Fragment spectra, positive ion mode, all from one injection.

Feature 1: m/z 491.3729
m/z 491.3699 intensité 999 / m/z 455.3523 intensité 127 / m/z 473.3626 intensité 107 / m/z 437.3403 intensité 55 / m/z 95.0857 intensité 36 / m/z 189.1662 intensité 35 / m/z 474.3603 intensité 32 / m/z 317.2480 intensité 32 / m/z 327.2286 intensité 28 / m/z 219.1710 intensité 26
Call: The ion is C30H51O5+. Estimated probability 0.99.

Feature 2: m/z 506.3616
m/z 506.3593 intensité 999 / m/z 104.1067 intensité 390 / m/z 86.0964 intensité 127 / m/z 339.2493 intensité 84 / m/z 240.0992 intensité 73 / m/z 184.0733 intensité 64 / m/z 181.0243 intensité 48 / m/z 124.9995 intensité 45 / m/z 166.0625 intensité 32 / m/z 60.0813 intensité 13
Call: Lipid LPC O-18:2 (C26H52NO6P, [M+H]+); chains and positions are not fixed. Estimated probability 0.91.

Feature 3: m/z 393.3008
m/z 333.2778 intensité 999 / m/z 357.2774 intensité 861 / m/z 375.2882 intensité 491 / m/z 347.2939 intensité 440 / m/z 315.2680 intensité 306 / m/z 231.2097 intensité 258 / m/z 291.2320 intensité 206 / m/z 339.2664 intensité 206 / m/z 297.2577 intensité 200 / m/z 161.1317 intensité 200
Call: The ion is C24H41O4+. Estimated probability 0.99.

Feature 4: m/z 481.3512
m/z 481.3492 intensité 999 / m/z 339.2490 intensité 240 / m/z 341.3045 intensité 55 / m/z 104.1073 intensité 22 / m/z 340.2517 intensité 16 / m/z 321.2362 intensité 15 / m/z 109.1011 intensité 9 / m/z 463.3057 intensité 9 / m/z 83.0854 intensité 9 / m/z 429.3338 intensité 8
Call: Unassigned.

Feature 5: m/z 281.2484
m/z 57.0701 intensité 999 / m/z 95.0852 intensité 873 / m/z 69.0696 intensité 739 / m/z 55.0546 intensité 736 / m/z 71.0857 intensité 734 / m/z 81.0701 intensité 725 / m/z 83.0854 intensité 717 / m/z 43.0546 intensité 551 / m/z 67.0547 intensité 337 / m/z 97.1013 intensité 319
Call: The ion is C18H33O2+. Likely class: Fatty Acyls. Estimated probability 1.00.

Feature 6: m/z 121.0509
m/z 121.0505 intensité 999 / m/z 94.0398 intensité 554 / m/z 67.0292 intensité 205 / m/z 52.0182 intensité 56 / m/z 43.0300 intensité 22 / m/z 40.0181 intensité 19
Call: Purine, C5H4N4, [M+H]+, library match (level 2). SMILES c1ncc2nc[nH]c2n1 A positional isomer or stereoisomer could give the same spectrum. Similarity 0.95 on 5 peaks.

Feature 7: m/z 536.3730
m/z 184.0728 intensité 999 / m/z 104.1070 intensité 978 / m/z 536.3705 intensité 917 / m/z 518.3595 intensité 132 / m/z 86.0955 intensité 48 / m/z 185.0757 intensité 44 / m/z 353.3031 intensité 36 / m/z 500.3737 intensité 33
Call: [M+H]+ of LPC 19:1, C27H54NO7P (rule-based lipid annotation). The chain is known only by its carbons and double bonds.

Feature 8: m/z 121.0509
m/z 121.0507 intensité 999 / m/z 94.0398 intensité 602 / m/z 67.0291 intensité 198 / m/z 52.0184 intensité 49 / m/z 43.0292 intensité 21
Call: [M+H]+, C5H4N4, c1ncc2nc[nH]c2n1, Purine [level 2]. Compound class: Organoheterocyclic compounds / Imidazopyrimidines. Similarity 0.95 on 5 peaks.

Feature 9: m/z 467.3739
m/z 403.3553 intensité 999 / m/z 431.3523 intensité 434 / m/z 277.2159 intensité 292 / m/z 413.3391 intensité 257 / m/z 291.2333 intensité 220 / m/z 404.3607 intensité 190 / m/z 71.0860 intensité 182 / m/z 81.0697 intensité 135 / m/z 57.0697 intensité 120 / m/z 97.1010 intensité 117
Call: Likely formula C28H50O5 ([M+H]+, ion C28H51O5+). Estimated probability 0.82.

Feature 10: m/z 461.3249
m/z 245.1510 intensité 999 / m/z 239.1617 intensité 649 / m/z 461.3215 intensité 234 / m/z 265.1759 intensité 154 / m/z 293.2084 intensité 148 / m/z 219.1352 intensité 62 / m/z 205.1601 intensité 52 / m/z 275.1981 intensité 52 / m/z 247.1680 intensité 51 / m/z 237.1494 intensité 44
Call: Unknown.

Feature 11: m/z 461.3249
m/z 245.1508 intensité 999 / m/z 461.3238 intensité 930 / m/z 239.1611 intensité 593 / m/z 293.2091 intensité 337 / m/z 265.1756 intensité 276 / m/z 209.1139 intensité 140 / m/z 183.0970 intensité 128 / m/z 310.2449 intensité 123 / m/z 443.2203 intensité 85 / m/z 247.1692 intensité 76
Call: No annotation.

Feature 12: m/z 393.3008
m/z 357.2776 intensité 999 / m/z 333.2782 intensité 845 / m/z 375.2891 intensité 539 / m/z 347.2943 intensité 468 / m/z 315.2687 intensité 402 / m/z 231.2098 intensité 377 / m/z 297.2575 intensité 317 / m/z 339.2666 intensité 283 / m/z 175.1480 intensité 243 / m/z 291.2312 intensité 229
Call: The ion is C24H41O4+. Estimated probability 0.98.

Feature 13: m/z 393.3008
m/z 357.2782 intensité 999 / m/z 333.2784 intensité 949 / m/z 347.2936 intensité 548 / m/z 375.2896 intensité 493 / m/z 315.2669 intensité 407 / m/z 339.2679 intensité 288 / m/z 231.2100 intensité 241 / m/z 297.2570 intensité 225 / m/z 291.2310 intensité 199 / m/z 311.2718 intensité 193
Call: The ion is C24H41O4+. Estimated probability 0.99.

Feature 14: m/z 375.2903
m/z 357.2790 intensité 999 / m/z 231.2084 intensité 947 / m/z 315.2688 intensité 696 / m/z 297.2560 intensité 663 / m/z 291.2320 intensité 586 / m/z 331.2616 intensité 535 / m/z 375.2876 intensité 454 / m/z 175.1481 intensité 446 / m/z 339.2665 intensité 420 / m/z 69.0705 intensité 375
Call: The ion is C24H39O3+. Estimated probability 1.00.

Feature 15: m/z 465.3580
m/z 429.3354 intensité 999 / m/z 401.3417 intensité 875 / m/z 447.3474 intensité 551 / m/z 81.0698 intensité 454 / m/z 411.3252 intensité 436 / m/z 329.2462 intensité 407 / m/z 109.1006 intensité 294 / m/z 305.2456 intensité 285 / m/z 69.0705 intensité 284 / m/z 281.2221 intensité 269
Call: The ion is C28H49O5+. Estimated probability 0.98.

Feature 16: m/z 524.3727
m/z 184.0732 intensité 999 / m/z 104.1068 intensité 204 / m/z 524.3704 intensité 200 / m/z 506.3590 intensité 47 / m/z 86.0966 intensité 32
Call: Level 3: LPC 18:0 | C26H54NO7P | [M+H]+.

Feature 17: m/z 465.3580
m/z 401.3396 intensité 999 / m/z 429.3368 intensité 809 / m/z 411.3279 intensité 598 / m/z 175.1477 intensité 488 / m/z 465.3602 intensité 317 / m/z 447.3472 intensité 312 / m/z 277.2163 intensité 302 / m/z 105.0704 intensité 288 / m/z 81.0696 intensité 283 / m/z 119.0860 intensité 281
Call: The ion is C28H49O5+. Estimated probability 0.96.

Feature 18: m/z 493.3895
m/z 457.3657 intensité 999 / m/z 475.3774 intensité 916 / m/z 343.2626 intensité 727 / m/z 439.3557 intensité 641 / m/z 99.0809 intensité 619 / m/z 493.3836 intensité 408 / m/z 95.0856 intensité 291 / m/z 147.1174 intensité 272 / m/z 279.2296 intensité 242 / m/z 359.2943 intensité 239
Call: The ion is C30H53O5+. Estimated probability 0.95.

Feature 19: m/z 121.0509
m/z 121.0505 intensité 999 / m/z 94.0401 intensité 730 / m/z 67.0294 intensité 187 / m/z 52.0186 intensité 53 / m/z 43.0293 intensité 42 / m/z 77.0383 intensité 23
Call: Level 2: Purine | C5H4N4 | [M+H]+ | c1ncc2nc[nH]c2n1. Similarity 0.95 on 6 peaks.

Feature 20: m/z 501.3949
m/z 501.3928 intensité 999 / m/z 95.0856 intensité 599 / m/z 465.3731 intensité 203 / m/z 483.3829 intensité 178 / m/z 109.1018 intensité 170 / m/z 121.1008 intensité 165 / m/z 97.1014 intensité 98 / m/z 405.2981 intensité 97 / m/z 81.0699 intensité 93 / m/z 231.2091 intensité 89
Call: The ion is C32H53O4+. Estimated probability 0.97.

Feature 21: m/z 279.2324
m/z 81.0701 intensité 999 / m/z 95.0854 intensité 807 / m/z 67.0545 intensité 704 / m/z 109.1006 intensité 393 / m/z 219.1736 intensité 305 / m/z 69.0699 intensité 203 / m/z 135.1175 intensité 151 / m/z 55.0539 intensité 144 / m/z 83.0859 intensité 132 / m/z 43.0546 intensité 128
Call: The ion is C18H31O2+. Likely class: Fatty Acyls. Estimated probability 1.00.

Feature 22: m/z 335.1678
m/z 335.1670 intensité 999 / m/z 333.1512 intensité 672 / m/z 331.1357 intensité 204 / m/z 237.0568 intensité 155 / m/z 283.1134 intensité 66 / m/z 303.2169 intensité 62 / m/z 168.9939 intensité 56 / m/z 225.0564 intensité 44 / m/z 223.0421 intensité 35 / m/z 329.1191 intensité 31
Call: No annotation.

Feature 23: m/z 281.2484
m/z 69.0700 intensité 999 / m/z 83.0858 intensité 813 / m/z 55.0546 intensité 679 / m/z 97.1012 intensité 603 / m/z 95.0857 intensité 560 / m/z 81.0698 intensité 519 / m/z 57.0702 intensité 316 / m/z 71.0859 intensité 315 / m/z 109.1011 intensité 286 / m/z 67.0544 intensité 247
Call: The ion is C18H33O2+. Likely class: Fatty Acyls. Estimated probability 1.00.

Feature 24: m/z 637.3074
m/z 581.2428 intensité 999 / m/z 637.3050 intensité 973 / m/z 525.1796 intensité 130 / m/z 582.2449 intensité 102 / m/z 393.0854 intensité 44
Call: Unknown.

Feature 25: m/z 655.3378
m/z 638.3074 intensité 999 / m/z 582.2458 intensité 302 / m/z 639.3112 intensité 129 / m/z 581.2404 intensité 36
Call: No confident match or formula.

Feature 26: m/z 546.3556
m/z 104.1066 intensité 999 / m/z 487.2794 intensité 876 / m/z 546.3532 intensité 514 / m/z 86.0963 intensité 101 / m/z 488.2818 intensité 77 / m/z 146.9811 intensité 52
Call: LPC 18:0, C26H54NO7P, [M+Na]+ (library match). Branching and the place of the chain on the backbone are not determined.

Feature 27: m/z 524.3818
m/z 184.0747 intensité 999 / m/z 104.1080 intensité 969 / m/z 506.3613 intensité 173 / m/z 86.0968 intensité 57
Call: No confident match or formula.

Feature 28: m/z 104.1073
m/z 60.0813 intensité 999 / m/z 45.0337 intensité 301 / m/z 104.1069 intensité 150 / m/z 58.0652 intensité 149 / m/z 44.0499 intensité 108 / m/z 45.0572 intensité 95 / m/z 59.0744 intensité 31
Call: Putatively Choline (C5H14NO, [M]+): C[N+](C)(C)CCO. (Organonitrogen compounds). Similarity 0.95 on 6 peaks. Co-elutes with scan 27, which gives this ion as a fragment: possibly formed in the source.

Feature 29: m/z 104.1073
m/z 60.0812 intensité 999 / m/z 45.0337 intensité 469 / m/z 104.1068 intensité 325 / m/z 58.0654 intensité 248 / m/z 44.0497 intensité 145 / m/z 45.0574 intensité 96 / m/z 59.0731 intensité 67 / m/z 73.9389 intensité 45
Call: [M]+ of Choline (C5H14NO); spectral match. C[N+](C)(C)CCO. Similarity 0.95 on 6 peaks.

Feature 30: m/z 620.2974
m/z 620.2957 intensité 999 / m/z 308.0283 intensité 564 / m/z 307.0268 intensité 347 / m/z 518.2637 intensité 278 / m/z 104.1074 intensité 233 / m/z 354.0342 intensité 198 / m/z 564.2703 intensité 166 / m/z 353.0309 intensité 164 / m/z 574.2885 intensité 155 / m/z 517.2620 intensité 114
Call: Not annotated.

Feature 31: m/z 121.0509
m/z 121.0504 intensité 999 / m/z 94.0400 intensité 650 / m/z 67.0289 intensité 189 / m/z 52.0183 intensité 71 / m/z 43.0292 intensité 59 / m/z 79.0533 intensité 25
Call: C5H4N4, seen as [M+H]+. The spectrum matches Purine, c1ncc2nc[nH]c2n1 (MSI level 2). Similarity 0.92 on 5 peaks.

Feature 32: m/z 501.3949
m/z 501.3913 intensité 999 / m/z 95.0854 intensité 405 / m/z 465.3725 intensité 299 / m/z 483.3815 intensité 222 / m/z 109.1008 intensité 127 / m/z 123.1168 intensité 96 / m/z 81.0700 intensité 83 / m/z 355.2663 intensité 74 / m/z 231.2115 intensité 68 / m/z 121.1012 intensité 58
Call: The ion is C32H53O4+. Estimated probability 0.97.

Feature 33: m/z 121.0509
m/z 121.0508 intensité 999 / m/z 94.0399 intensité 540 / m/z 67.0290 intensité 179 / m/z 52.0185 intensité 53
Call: C5H4N4, seen as [M+H]+. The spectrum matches Purine, c1ncc2nc[nH]c2n1 (MSI level 2). (Organoheterocyclic compounds / Imidazopyrimidines).

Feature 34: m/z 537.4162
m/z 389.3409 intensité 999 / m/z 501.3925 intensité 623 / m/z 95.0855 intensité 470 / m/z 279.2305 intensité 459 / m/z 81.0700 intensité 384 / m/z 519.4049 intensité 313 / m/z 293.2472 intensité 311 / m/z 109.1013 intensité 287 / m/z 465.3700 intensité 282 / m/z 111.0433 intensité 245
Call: Likely formula C32H56O6 ([M+H]+, ion C32H57O6+). Estimated probability 0.85.

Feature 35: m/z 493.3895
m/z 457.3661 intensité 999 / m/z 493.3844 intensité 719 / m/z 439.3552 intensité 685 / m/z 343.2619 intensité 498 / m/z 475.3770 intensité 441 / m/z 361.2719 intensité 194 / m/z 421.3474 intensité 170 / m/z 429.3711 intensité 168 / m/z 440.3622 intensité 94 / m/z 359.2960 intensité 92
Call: Unassigned.

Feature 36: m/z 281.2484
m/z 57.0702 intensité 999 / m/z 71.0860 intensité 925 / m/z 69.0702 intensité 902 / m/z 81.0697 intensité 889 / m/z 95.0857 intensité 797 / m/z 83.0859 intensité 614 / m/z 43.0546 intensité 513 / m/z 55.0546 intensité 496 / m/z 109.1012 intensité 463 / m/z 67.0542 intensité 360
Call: Level 4: C18H33O2+.

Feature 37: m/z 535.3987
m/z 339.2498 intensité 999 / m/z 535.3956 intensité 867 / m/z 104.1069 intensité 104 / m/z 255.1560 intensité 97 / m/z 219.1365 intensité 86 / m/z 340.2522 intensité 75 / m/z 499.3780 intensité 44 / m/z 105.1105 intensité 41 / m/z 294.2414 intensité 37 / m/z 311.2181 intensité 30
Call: Unassigned.

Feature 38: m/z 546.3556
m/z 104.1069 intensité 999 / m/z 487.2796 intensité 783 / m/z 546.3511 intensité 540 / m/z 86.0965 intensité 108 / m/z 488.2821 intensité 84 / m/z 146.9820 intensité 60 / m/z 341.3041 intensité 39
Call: [M+Na]+ of LPC 18:0, C26H54NO7P; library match, given at the level the spectrum supports. The spectrum gives chain length, not branching or attachment site. Belongs to lysophosphatidylcholine. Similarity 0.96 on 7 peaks.

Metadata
Organism: Homo sapiens
MS platform: 6545 Q-TOF LC/MS
Run details: dose: 15 uL injection
Study: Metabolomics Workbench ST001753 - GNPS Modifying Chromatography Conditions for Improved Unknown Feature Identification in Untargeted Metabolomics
Keywords: GNPS
Repository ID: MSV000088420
